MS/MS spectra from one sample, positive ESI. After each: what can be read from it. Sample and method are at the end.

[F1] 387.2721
206.134:17 205.132:100[C10H18N2NaO+] 178.119:14
Assignment: Composition C20H36N4NaO2+; not identified further. Observed at 4.2 min.

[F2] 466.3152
449.307:20 431.301:17 430.295:37[C26H40NO4+ loss of 2 H2O] 413.287:53 412.284:100[C26H38NO3+ loss of 3 H2O] 337.255:63[C24H33O+] 237.159:26 209.134:25[C16H17+] 199.146:36 159.116:17[C12H15+]
Assignment: [M+H]+ of C26H43NO6: glycocholic acid, CC(CCC(=O)NCC(=O)O)C1CCC2C3C(O)CC4CC(O)CCC4(C)C3CC(O)C12C, or an isomer much like it. Observed at 4.9 min.
Possible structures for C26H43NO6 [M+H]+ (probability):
  glycocholic acid, CC(CCC(=O)NCC(=O)O)C1CCC2C3C(O)CC4CC(O)CCC4(C)C3CC(O)C12C 0.44
  CC(CCC(=O)NCC(=O)O)C1CCC2C3(O)CCC4CC(O)CCC4(C)C3CC(O)C12C 0.14
  glycohyocholic acid, CC(CCC(=O)NCC(=O)O)C1CCC2C3C(O)C(O)C4CC(O)CCC4(C)C3CCC12C 0.11
  CC(CCC(=O)O)C1CCC2C3C(O)CC4CC(O)CC(C(=O)CN)C4(C)C3CC(O)C12C 0.04
  CC(CCC(=O)NCC(=O)O)C1CCC2C3CC(O)C4C(O)CCCC4(C)C3CC(O)C12C 0.03
  none of these 0.24

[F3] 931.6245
931.625:32[C52H87N2O12+ (precursor)] 467.319:11 466.317:51[C26H44NO6+] 448.306:10[C26H42NO5+] 431.299:10 430.296:32[C26H40NO4+] 413.288:22 412.286:100[C26H38NO3+] 337.253:21[C24H33O+] 319.243:6[C24H31+]
Assignment: Composition C52H87N2O12+; not identified further. Likely class: Steroids and steroid derivatives. Observed at 5.6 min.

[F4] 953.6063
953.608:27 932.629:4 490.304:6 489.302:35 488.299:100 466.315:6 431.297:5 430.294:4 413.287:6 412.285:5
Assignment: Composition C52H86N2NaO12+; not identified further. Observed at 5.6 min.

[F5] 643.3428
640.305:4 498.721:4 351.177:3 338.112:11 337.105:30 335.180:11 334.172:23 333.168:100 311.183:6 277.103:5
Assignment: Unknown. Observed at 6.0 min.

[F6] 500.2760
500.276:25[C25H43NO7P+ (precursor)] 361.265:8 360.260:28 359.260:100[C23H35O3+] 335.098:6 334.093:7 238.212:6 171.116:6 149.057:10 131.084:8
Assignment: Level 3: LPE 20:5 | C25H42NO7P | [M+H]+. Observed at 6.9 min.

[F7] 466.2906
464.276:9 385.189:8 381.179:8 327.285:11 326.274:14 325.273:100[C20H37O3+] 323.261:24[C20H35O3+] 234.158:9 216.059:10 151.069:13
Assignment: [M+H]+ of LPE 17:1, C22H44NO7P (rule-based lipid annotation). Observed at 7.2 min.

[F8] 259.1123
259.113:100[C19H15O+ (precursor)] 257.188:5 239.237:5 182.068:8 181.064:30[C13H9O+ loss of C6H6] 154.076:4 153.069:19[C12H9+] 152.062:13 127.042:5 105.034:48[C7H5O+]
Assignment: Ion C19H15O+, likely [M+H]+ of C19H14O; structure open. Observed at 7.9 min.
Possible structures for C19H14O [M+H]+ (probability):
  O=C(c1ccccc1)c1ccc(-c2ccccc2)cc1 0.42
  O=C(c1ccccc1)c1ccc2c3c(cccc13)CC2 0.03
  none of these 0.55

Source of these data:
Organism or sample type: Tunicata
Instrument: Bruker Maxis qTOF
Preparation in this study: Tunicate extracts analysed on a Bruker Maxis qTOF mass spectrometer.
Run details: method: Bruker Maxis qTOF; material: tunicate extract; setting: South Africa marine collection
Data set: South African Tunicate Collection
Keywords: Tunicates
Repository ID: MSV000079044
